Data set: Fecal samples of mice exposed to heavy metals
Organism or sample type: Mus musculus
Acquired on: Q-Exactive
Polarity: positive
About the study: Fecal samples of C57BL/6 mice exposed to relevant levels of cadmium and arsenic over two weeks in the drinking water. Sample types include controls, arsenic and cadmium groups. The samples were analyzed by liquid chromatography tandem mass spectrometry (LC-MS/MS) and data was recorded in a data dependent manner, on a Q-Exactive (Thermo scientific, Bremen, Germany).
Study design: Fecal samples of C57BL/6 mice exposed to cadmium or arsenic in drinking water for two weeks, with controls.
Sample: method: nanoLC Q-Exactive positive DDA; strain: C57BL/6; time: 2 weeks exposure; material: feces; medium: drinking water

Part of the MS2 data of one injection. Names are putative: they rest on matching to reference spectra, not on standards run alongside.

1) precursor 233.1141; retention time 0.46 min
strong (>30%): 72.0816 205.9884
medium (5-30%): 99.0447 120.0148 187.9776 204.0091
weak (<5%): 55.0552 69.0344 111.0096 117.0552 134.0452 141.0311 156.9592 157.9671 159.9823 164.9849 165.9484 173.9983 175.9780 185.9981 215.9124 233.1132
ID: Ion C9H17N2O5+, likely [M+H]+ of C9H16N2O5; structure open.
Possible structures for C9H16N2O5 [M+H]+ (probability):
H-val-asp-oh, CC(C)C(N)C(=O)NC(CC(=O)O)C(=O)O (43%)
something else (57%)
Annotated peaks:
72.0816 C4H10N+ loss of C5H7NO5
99.0447 C5H7O2+ loss of C4H10N2O3
117.0552 C5H9O3+ loss of C4H8N2O2
233.1132 C9H17N2O5+ (precursor)

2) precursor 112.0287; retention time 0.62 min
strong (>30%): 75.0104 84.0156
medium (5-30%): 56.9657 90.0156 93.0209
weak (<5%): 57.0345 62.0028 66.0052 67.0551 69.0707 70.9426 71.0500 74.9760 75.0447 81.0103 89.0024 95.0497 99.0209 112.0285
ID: Unassigned.

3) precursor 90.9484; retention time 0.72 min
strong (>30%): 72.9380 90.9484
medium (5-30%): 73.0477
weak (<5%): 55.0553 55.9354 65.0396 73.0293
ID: No confident match or formula.

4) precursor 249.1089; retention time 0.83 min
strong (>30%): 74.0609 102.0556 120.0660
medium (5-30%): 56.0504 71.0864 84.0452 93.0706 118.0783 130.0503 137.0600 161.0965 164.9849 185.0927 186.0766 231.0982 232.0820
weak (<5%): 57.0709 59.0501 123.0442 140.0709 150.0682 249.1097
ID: Ion C9H17N2O6+, likely [M+H]+ of C9H16N2O6; structure open.
Possible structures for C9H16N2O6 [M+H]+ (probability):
gamma-glutamylthreonine, CC(O)C(NC(=O)CCC(N)C(=O)O)C(=O)O (43%)
something else (57%)
Annotated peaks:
56.0504 C3H6N+ loss of C6H11NO6
57.0709 C4H9+ loss of C5H8N2O6
59.0501 C3H7O+ loss of C6H10N2O5
71.0864 C5H11+ loss of C4H6N2O6
74.0609 C3H8NO+ loss of C6H9NO5
84.0452 C4H6NO+ loss of C5H11NO5
93.0706 C7H9+ loss of C2H8N2O6
102.0556 C4H8NO2+ loss of C5H9NO4
120.0660 C4H10NO3+ loss of C5H7NO3
130.0503 C5H8NO3+ loss of C4H9NO3
137.0600 C8H9O2+ loss of CH8N2O4
140.0709 C7H10NO2+ loss of C2H7NO4
185.0927 C8H13N2O3+ loss of CH2O2 + H2O
186.0766 C8H12NO4+ loss of CH5NO2
231.0982 C9H15N2O5+ loss of H2O
232.0820 C9H14NO6+ loss of NH3
249.1097 C9H17N2O6+ (precursor)

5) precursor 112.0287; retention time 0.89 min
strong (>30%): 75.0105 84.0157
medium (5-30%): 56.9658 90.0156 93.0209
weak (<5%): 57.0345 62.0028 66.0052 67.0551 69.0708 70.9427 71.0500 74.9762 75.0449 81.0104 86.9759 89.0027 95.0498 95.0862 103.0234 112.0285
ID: No annotation.

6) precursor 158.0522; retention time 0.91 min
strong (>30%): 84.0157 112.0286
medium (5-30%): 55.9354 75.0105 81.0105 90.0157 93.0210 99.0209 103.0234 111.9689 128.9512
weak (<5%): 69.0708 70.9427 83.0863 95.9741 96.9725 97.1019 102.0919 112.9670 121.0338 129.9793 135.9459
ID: Not annotated.

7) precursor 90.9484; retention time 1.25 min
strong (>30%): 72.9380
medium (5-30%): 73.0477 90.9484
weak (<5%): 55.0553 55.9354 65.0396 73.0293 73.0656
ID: No annotation.

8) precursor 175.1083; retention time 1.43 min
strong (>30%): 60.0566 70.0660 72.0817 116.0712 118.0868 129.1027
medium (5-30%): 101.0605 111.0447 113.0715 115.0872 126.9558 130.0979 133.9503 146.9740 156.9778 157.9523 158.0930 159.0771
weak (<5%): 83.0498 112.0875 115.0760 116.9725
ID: Ion C7H15N2O3+, likely [M+H]+ of C7H14N2O3; structure open.
Possible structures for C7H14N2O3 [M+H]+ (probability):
Gly-Val, CC(C)C(NC(=O)CN)C(=O)O (48%)
something else (52%)
Annotated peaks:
70.0660 C4H8N+ loss of C3H7NO3
72.0817 C4H10N+ loss of C3H5NO3
83.0498 C5H7O+ loss of C2H8N2O2
101.0605 C5H9O2+ loss of C2H6N2O
111.0447 C6H7O2+ loss of CH8N2O
113.0715 C5H9N2O+ loss of C2H6O2
115.0760 C6H11O2+ loss of CH4N2O
115.0872 C5H11N2O+ loss of C2H4O2
116.0712 C5H10NO2+ loss of C2H5NO
118.0868 C5H12NO2+ loss of C2H3NO
129.1027 C6H13N2O+ loss of CH2O2
159.0771 C6H11N2O3+ loss of CH4

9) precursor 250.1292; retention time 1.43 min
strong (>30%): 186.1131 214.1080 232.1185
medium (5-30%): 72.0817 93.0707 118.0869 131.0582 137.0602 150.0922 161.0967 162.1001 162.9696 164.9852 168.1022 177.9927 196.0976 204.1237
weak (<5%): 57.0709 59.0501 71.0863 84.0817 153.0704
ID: Ion C10H20NO6+, likely [M+H]+ of C10H19NO6; structure open.
Possible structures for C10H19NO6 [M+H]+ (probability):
CC(C)C(NCC1(O)OCC(O)C1O)C(=O)O (in silico) (14%)
CC(C)C(NCC(=O)C(O)C(O)CO)C(=O)O (13%)
O=C(O)CCCCNCC1(O)OCC(O)C1O (4%)
something else (69%)
Annotated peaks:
57.0709 C4H9+ loss of C6H11NO6
59.0501 C3H7O+ loss of C7H13NO5
71.0863 C5H11+ loss of C5H9NO6
72.0817 C4H10N+ loss of C6H10O6
84.0817 C5H10N+ loss of C5H10O6
93.0707 C7H9+ loss of C3H11NO6
118.0869 C5H12NO2+ loss of C5H8O4
137.0602 C8H9O2+ loss of C2H11NO4
150.0922 C9H12NO+ loss of CH8O5
168.1022 C9H14NO2+ loss of CH6O4
186.1131 C9H16NO3+ loss of CH2O2 + H2O
196.0976 C10H14NO3+ loss of 3 H2O
204.1237 C9H18NO4+ loss of CH2O2
214.1080 C10H16NO4+ loss of 2 H2O
232.1185 C10H18NO5+ loss of H2O

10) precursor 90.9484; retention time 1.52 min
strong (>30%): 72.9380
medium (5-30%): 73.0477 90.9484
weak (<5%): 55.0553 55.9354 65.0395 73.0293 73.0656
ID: Unknown.

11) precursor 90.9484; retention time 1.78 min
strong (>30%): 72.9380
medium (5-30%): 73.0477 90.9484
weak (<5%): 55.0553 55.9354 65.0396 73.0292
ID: Unknown.

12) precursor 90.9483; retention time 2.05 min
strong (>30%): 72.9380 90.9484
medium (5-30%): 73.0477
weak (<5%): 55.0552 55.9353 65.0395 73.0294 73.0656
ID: Unassigned.

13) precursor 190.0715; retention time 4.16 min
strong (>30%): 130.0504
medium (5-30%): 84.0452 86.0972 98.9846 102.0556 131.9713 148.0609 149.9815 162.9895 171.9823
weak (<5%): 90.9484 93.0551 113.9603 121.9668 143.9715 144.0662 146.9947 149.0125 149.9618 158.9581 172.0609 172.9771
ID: Ion C7H12NO5+, likely [M+H]+ of C7H11NO5; structure open.
Possible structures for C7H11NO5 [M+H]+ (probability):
N-acetyl-dl-glutamic acid, CC(=O)NC(CCC(=O)O)C(=O)O (34%)
something else (66%)
Annotated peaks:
84.0452 C4H6NO+ loss of C3H6O4
102.0556 C4H8NO2+ loss of C3H4O3
130.0504 C5H8NO3+ loss of C2H4O2
144.0662 C6H10NO3+ loss of CH2O2
148.0609 C5H10NO4+ loss of C2H2O
172.0609 C7H10NO4+ loss of H2O

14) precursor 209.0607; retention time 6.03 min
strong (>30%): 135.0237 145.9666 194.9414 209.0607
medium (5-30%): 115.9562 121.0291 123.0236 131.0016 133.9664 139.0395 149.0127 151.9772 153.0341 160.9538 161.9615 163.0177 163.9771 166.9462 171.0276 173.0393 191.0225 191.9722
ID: No annotation.

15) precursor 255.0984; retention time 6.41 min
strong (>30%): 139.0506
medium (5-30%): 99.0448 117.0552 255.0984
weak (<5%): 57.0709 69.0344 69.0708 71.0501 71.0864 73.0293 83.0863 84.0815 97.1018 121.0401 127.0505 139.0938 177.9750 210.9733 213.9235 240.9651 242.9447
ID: Ion formula C11H15N2O5+; adduct and structure open.
Annotated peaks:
99.0448 C5H7O2+ loss of C6H8N2O3
117.0552 C5H9O3+ loss of C6H6N2O2
121.0401 C6H5N2O+ loss of C5H10O4
139.0506 C6H7N2O2+ loss of C5H8O3
255.0984 C11H15N2O5+ (precursor)

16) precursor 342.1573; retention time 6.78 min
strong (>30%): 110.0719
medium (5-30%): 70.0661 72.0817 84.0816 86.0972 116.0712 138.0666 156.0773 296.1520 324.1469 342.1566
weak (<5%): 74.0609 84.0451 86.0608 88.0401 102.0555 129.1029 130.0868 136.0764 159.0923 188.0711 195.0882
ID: Tentative: His Trp from METLIN (C17H19N5O3, [M+H]+), NC(Cc1c[nH]cn1)C(=O)NC(Cc1c[nH]c2ccccc12)C(=O)O, or a close isomer.
Annotated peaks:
110.0719 C5H8N3+
138.0666 C6H8N3O+
156.0773 C6H10N3O2+ loss of C11H10N2O
159.0923 C10H11N2+ loss of C7H9N3O3
188.0711 C11H10NO2+ loss of C6H10N4O
195.0882 C8H11N4O2+ loss of C9H9NO
296.1520 C16H18N5O+ loss of CH2O2
324.1469 C17H18N5O2+ loss of H2O
342.1566 C17H20N5O3+ (precursor)

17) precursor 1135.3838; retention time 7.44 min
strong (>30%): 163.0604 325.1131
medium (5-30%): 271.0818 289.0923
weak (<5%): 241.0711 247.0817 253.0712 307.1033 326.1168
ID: Not annotated.

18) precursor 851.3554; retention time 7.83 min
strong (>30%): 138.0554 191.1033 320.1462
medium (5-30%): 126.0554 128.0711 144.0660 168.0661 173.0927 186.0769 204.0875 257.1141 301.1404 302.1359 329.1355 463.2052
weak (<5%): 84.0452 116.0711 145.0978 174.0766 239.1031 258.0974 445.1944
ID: Ion C34H55N6O19+, likely [M+H]+ of C34H54N6O19; structure open.
Possible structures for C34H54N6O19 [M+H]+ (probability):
(NAG)(anNAM)-Aem, CC(=O)NC1C(OC2C3COC(O3)C(NC(C)=O)C2OC(C)C(=O)NC(C)C(=O)NC(CCC(=O)NC(CCCC(N)C(=O)O)C(=O)O)C(=O)O)OC(CO)C(O)C1O (6%)
CC(=O)NC1C(OC2C3COC(O3)C(NC(C)=O)C2OC(C)C(=O)NC(C)C(=O)NC(CCC(=O)O)C(=O)NC(CCCC(N)C(=O)O)C(=O)O)OC(CO)C(O)C1O (5%)
something else (89%)
Annotated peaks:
126.0554 C6H8NO2+
128.0711 C6H10NO2+
138.0554 C7H8NO2+
144.0660 C6H10NO3+
168.0661 C8H10NO3+
173.0927 C7H13N2O3+
186.0769 C8H12NO4+
191.1033 C7H15N2O4+
204.0875 C8H14NO5+
257.1141 C11H17N2O5+
301.1404 C13H21N2O6+
302.1359 C12H20N3O6+

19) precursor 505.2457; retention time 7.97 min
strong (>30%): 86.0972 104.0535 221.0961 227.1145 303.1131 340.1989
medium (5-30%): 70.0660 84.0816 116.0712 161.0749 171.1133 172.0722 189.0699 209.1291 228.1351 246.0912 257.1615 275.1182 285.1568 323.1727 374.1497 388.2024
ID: Ion C20H37N6O7S+, likely [M+H]+ of C20H36N6O7S; structure open.
Annotated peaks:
70.0660 C4H8N+
84.0816 C5H10N+
86.0972 C5H12N+
104.0535 C4H10NS+
116.0712 C5H10NO2+
161.0749 C6H13N2OS+
171.1133 C8H15N2O2+
172.0722 C6H10N3O3+
209.1291 C11H17N2O2+
228.1351 C10H18N3O3+
257.1615 C11H21N4O3+
285.1568 C12H21N4O4+
303.1131 C11H19N4O4S+
323.1727 C15H23N4O4+ loss of C5H14N2O3S
340.1989 C15H26N5O4+ loss of C5H11NO3S
374.1497 C14H24N5O5S+ loss of C6H13NO2
388.2024 C16H30N5O4S+ loss of C4H7NO3

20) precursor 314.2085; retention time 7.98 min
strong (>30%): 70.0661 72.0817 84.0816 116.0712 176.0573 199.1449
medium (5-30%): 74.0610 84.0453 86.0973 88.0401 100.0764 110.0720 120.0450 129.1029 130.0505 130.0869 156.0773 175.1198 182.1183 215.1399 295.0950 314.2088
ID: Ion C15H28N3O4+, likely [M+H]+ of C15H27N3O4; structure open.
Annotated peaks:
70.0661 C4H8N+
72.0817 C4H10N+
74.0610 C3H8NO+
84.0453 C4H6NO+
84.0816 C5H10N+
86.0973 C5H12N+
88.0401 C3H6NO2+
100.0764 C5H10NO+
110.0720 C5H8N3+
116.0712 C5H10NO2+ loss of C10H18N2O2
120.0450 C7H6NO+ loss of C8H22N2O3
129.1029 C6H13N2O+ loss of C9H15NO3
130.0505 C5H8NO3+ loss of C10H20N2O
130.0869 C6H12NO2+ loss of C9H16N2O2
156.0773 C6H10N3O2+ loss of C9H18O2
182.1183 C10H16NO2+ loss of C5H12N2O2
199.1449 C10H19N2O2+ loss of C5H9NO2
215.1399 C10H19N2O3+ loss of C5H9NO
314.2088 C15H28N3O4+ (precursor)

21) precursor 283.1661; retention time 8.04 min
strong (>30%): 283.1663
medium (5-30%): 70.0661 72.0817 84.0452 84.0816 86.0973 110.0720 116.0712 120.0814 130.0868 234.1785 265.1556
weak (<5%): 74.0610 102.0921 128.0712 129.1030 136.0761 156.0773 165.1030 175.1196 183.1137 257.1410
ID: Ion formula probably C14H23N2O4+. Another ion of the same compound would help confirm this.
Annotated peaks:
70.0661 C4H8N+
72.0817 C4H10N+
74.0610 C3H8NO+
84.0452 C4H6NO+ loss of C10H17NO3
84.0816 C5H10N+ loss of C9H13NO4
86.0973 C5H12N+ loss of C9H11NO4
102.0921 C5H12NO+ loss of C9H11NO3
116.0712 C5H10NO2+ loss of C9H13NO2
120.0814 C8H10N+ loss of C6H13NO4
128.0712 C6H10NO2+ loss of C8H13NO2
129.1030 C6H13N2O+ loss of C8H10O3
130.0868 C6H12NO2+ loss of C8H11NO2
136.0761 C8H10NO+ loss of C6H13NO3
165.1030 C9H13N2O+ loss of C5H10O3
183.1137 C9H15N2O2+ loss of C5H8O2
265.1556 C14H21N2O3+ loss of H2O
283.1663 C14H23N2O4+ (precursor)

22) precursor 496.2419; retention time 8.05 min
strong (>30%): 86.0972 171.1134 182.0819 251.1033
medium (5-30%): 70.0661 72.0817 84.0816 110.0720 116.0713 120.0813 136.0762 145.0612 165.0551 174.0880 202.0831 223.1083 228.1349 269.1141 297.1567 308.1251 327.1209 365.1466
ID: Ion C22H34N5O8+, likely [M+H]+ of C22H33N5O8; structure open.
Possible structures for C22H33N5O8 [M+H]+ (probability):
CCC(C)C(N)C(=O)NCC(=O)NCC(=O)NC(CO)C(=O)NC(Cc1ccc(O)cc1)C(=O)O (in silico) (11%)
something else (89%)
Annotated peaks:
70.0661 C4H8N+
72.0817 C4H10N+
84.0816 C5H10N+
86.0972 C5H12N+
110.0720 C5H8N3+
116.0713 C5H10NO2+
120.0813 C8H10N+
136.0762 C8H10NO+
145.0612 C5H9N2O3+
165.0551 C9H9O3+
171.1134 C8H15N2O2+
174.0880 C6H12N3O3+
182.0819 C9H12NO3+
202.0831 C7H12N3O4+
223.1083 C11H15N2O3+
228.1349 C10H18N3O3+
251.1033 C12H15N2O4+
269.1141 C12H17N2O5+
308.1251 C14H18N3O5+ loss of C8H16N2O3
327.1209 C14H19N2O7+ loss of C8H15N3O
365.1466 C16H21N4O6+ loss of C6H13NO2

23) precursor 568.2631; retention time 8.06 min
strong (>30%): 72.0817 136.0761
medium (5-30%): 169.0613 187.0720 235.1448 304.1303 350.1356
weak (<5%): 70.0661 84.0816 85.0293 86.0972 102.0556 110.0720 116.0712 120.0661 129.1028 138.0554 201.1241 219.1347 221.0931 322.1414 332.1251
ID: Ion C25H38N5O10+, likely [M+H]+ of C25H37N5O10; structure open.
Possible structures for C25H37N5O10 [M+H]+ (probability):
CC(C)C(NC(=O)C(Cc1ccc(O)cc1)NC(=O)CNC(=O)C(N)CCC(=O)O)C(=O)NC(C(=O)O)C(C)O (in silico) (13%)
something else (87%)
Annotated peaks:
70.0661 C4H8N+
72.0817 C4H10N+
136.0761 C8H10NO+
169.0613 C7H9N2O3+
187.0720 C7H11N2O4+
235.1448 C13H19N2O2+
304.1303 C15H18N3O4+
332.1251 C16H18N3O5+
350.1356 C16H20N3O6+

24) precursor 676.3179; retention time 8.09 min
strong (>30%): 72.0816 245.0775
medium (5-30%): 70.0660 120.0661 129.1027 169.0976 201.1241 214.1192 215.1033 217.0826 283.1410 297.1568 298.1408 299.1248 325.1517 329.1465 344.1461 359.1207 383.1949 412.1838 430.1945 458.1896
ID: Ion C27H46N7O13+, likely [M+H]+ of C27H45N7O13; structure open.
Annotated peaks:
70.0660 C4H8N+
72.0816 C4H10N+
120.0661 C4H10NO3+
129.1027 C6H13N2O+
169.0976 C8H13N2O2+
201.1241 C9H17N2O3+
214.1192 C9H16N3O3+
215.1033 C9H15N2O4+
217.0826 C8H13N2O5+
245.0775 C9H13N2O6+
298.1408 C13H20N3O5+
299.1248 C13H19N2O6+

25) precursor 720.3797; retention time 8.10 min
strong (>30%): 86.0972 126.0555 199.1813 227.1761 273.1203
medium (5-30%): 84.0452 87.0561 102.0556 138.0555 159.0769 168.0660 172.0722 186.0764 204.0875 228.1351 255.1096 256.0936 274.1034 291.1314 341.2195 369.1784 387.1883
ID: Ion C30H54N7O13+, likely [M+H]+ of C30H53N7O13; structure open. Likely class: Polypeptides.
Annotated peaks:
84.0452 C4H6NO+
86.0972 C5H12N+
87.0561 C3H7N2O+
102.0556 C4H8NO2+
126.0555 C6H8NO2+
138.0555 C7H8NO2+
159.0769 C6H11N2O3+
168.0660 C8H10NO3+
172.0722 C6H10N3O3+
186.0764 C8H12NO4+
199.1813 C11H23N2O+
204.0875 C8H14NO5+
227.1761 C12H23N2O2+
228.1351 C10H18N3O3+
256.0936 C10H14N3O5+
291.1314 C10H19N4O6+
